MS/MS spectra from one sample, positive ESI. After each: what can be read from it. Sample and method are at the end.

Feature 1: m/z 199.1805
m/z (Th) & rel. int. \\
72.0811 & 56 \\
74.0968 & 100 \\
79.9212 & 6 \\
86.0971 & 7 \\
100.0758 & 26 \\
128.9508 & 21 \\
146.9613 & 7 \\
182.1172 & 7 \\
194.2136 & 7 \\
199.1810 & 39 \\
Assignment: Likely formula C11H22N2O ([M+H]+, ion C11H23N2O+). Class: Organic carbonic acids and derivatives. It comes off at 1.8 min.
Peak assignments: 72.0811 C4H10N+ (loss of C7H13NO) | 74.0968 C4H12N+ (loss of C7H11NO) | 86.0971 C5H12N+ (loss of C6H11NO) | 100.0758 C5H10NO+ (loss of C6H13N) | 199.1810 precursor
Candidates for C11H22N2O [M+H]+, with the chance of each: 3-cyclohexyl-1,1-diethylurea, CCN(CC)C(=O)NC1CCCCC1: 0.17 | none of these: 0.83

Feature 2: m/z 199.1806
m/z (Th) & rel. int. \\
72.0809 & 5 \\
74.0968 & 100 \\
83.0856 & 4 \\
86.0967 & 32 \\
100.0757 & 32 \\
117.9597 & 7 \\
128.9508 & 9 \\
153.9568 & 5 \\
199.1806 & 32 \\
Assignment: Likely formula C11H22N2O ([M+H]+, ion C11H23N2O+). Class: Organic carbonic acids and derivatives. It comes off at 2.3 min.
Peak assignments: 72.0809 C4H10N+ (loss of C7H13NO) | 74.0968 C4H12N+ (loss of C7H11NO) | 83.0856 C6H11+ (loss of C5H12N2O) | 86.0967 C5H12N+ (loss of C6H11NO) | 100.0757 C5H10NO+ (loss of C6H13N) | 199.1806 precursor
Candidates for C11H22N2O [M+H]+, with the chance of each: 3-cyclohexyl-1,1-diethylurea, CCN(CC)C(=O)NC1CCCCC1: 0.20 | none of these: 0.80

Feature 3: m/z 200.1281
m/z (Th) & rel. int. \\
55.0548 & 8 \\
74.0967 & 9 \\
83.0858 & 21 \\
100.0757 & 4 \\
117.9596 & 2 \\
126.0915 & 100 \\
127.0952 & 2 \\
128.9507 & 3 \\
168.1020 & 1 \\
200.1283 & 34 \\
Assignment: Likely formula C10H17NO3 ([M+H]+, ion C10H18NO3+). It comes off at 3.3 min.
Peak assignments: 55.0548 C4H7+ (loss of C6H11NO3) | 74.0967 C4H12N+ (loss of C6H6O3) | 83.0858 C6H11+ (loss of C4H7NO3) | 126.0915 C7H12NO+ (loss of C3H6O2) | 200.1283 precursor

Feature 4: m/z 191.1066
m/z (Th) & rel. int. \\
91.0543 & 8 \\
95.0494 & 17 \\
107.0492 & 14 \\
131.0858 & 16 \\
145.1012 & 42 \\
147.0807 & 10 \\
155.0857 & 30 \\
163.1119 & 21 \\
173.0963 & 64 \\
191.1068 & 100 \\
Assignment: Ion formula C12H15O2+; adduct and structure open. It comes off at 4.1 min.
Peak assignments: 91.0543 C7H7+ (loss of C5H8O2) | 95.0494 C6H7O+ (loss of C6H8O) | 107.0492 C7H7O+ (loss of C5H8O) | 131.0858 C10H11+ (loss of C2H4O2) | 145.1012 C11H13+ (loss of CH2O2) | 147.0807 C10H11O+ (loss of C2H4O) | 155.0857 C12H11+ (loss of 2 H2O) | 163.1119 C11H15O+ (loss of CO) | 173.0963 C12H13O+ (loss of H2O) | 191.1068 precursor
Candidates, with the chance of each: CCC=Cc1oc(O)c2c1CCC=C2 as [M+H]+: 0.09 | O=C1CC2CCC(=O)C2CC=CCCO1 as [M+H-H2O]+: 0.05 | O=C(O)CCCCCCC1=CC=CC1=O as [M+H-H2O]+ (in silico): 0.04 | none of these: 0.82

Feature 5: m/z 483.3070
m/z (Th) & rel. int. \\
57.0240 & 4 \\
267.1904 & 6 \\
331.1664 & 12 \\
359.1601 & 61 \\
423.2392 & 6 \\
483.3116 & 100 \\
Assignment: Unknown. It comes off at 4.1 min.

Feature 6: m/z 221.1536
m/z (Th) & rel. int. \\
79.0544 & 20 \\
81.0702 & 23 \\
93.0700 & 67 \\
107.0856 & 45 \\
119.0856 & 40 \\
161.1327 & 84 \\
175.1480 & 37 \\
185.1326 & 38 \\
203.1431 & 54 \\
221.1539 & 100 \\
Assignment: Ion formula C14H21O2+; adduct and structure open. It comes off at 5.0 min.
Peak assignments: 79.0544 C6H7+ (loss of C8H14O2) | 81.0702 C6H9+ (loss of C8H12O2) | 93.0700 C7H9+ (loss of C7H12O2) | 107.0856 C8H11+ (loss of C6H10O2) | 119.0856 C9H11+ (loss of C5H10O2) | 161.1327 C12H17+ (loss of C2H4O2) | 175.1480 C13H19+ (loss of CH2O2) | 185.1326 C14H17+ (loss of 2 H2O) | 203.1431 C14H19O+ (loss of H2O) | 221.1539 precursor

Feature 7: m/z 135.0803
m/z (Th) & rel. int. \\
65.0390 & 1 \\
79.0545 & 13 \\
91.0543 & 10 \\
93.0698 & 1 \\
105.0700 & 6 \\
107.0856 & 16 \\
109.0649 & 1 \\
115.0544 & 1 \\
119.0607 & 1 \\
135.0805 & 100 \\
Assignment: Ion formula C9H11O+; adduct and structure open. It comes off at 5.5 min.
Peak assignments: 65.0390 C5H5+ (loss of C4H6O) | 79.0545 C6H7+ (loss of C3H4O) | 91.0543 C7H7+ (loss of C2H4O) | 93.0698 C7H9+ (loss of C2H2O) | 105.0700 C8H9+ (loss of CH2O) | 107.0856 C8H11+ (loss of CO) | 109.0649 C7H9O+ (loss of C2H2) | 135.0805 precursor

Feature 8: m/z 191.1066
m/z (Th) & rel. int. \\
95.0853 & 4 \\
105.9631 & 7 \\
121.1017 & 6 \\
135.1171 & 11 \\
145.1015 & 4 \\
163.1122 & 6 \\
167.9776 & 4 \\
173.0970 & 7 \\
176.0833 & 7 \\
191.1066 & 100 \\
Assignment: Ion formula C12H15O2+; adduct and structure open. It comes off at 5.7 min.
Peak assignments: 95.0853 C7H11+ (loss of C5H4O2) | 121.1017 C9H13+ (loss of C3H2O2) | 135.1171 C10H15+ (loss of C2O2) | 145.1015 C11H13+ (loss of CH2O2) | 163.1122 C11H15O+ (loss of CO) | 173.0970 C12H13O+ (loss of H2O) | 176.0833 C11H12O2+• | 191.1066 precursor

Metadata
Source: Rattus norvegicus
MS platform: Q Exactive
Preparation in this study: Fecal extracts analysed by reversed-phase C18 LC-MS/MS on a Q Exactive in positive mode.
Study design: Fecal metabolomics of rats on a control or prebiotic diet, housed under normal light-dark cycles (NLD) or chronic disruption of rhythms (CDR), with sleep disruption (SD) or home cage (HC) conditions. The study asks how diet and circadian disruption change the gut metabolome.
Material: feces
Treatment: prebiotic diet
Setting: chronic disruption of rhythms
Title: ONR Primary - Rat - fecal
Keywords: ONR, Stool, metabolomics, sleep, GNPS
Accession: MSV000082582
